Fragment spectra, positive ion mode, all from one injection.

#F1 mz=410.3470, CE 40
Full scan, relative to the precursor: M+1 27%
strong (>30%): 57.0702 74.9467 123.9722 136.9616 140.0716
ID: No annotation. Observed at 13.5 min.

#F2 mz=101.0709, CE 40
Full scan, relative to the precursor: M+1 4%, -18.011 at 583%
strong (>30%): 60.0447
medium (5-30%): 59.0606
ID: Composition C4H9N2O+; not identified further. Confidence 1.00. Observed at 13.5 min.

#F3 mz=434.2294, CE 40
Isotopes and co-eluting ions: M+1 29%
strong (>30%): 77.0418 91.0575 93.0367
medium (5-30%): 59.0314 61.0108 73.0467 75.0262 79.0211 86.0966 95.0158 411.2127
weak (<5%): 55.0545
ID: Unassigned. Observed at 13.6 min.

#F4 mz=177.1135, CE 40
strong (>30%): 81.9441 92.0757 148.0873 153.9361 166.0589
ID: No confident match or formula. Observed at 13.6 min.

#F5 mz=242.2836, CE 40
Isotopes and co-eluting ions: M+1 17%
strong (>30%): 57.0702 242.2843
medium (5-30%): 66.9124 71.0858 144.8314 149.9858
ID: Composition C16H36N+; not identified further. Confidence 1.00. Observed at 13.6 min.

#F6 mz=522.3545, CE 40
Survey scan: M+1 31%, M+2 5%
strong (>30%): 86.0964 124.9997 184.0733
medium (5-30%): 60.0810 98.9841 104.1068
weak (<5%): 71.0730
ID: Fragments: 184.0733 C5H15NO4P+, 86.0964 C5H12N+. Lipid: LPC 18:1 (C26H52NO7P, [M+H]+). Observed at 13.6 min.

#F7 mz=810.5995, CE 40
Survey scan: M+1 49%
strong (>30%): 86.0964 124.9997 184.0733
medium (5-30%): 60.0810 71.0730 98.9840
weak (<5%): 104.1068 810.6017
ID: Level 3: PC 38:4 | C46H84NO8P | [M+H]+. Observed at 13.6 min.

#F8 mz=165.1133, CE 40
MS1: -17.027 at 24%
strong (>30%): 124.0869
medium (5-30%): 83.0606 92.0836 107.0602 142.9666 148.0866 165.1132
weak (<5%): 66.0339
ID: Composition C8H13N4+; not identified further. Confidence 1.00. Observed at 13.6 min.

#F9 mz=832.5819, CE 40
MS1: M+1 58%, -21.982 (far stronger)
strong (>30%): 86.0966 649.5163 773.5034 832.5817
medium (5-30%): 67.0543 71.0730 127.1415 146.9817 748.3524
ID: C46H84NNaO8P+; most likely C46H84NO8P as [M+Na]+. No structure assigned. Likely class: Glycerophospholipids. Confidence 0.92. Observed at 13.6 min.

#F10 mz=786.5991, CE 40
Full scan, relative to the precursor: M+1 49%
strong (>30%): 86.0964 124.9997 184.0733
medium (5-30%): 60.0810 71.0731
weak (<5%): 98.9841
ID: phosphatidylcholine; PC 36:2; C44H84NO8P; [M+H]+. Observed at 13.7 min.

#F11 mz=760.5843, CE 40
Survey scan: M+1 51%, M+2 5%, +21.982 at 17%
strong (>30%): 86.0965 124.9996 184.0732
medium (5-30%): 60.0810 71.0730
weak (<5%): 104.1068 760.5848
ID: phosphatidylcholine; PC 34:1; C42H82NO8P; [M+H]+. Only the total of carbons and double bonds is known. Observed at 13.7 min.

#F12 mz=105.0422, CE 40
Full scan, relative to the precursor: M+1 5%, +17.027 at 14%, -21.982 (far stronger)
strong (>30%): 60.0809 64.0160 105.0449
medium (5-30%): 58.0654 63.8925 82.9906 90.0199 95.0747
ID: Composition C4H6N2Na+; not identified further. This ion alone may not settle the call. Confidence 0.97. Observed at 13.7 min.

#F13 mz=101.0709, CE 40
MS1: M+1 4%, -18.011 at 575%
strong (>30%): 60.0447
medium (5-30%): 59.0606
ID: Composition C4H9N2O+; not identified further. Confidence 1.00. Observed at 13.7 min.

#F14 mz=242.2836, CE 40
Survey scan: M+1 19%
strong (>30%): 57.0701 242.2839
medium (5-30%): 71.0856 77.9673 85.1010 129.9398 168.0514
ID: Composition C16H36N+; not identified further. Likely class: Organonitrogen compounds. Confidence 1.00. Observed at 13.8 min.

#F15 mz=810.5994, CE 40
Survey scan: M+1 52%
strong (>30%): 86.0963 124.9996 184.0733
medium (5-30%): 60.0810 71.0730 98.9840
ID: Level 3: PC 38:4 | C46H84NO8P | [M+H]+. Only the total of carbons and double bonds is known. Observed at 13.8 min.

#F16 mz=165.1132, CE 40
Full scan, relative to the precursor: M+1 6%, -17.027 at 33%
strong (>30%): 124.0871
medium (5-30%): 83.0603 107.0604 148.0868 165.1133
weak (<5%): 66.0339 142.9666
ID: Main product ions: 124.0871 C6H10N3+, 107.0604 C6H7N2+. Composition C8H13N4+; not identified further. Confidence 1.00. Observed at 13.8 min.

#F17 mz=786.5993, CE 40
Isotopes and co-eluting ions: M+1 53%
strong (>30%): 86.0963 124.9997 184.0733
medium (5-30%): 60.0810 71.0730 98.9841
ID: Main product ions: 184.0733 C5H15NO4P+, 124.9997 C2H6O4P+, 98.9841 H4O4P+, 86.0963 C5H12N+, 60.0810 C3H10N+. Lipid: PC 36:2 (C44H84NO8P, [M+H]+). Only the total of carbons and double bonds is known. Observed at 13.8 min.

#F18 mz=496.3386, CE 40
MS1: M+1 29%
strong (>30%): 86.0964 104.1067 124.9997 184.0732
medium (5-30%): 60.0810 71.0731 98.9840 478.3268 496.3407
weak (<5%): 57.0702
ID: Level 3: LPC 16:0 | C24H50NO7P | [M+H]+. Observed at 13.8 min.

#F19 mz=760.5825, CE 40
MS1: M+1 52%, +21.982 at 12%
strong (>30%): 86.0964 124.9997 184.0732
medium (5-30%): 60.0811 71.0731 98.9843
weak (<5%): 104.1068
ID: Peaks explained: 184.0732 C5H15NO4P+, 124.9997 C2H6O4P+, 104.1068 C5H14NO+, 98.9843 H4O4P+, 86.0964 C5H12N+, 60.0811 C3H10N+. Fragments are those of a phosphatidylcholine. Mass fits PC 34:1, C42H82NO8P, as [M+H]+. Observed at 13.8 min.

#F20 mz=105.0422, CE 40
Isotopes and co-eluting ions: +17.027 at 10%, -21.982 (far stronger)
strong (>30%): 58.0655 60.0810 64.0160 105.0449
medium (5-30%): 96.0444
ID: Composition C4H6N2Na+; not identified further. This ion alone may not settle the call. Confidence 0.98. Observed at 13.9 min.

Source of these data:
Species: Canis lupus familiaris
Acquired on: Thermo Q Exactive Orbitrap
Material: serum
Sample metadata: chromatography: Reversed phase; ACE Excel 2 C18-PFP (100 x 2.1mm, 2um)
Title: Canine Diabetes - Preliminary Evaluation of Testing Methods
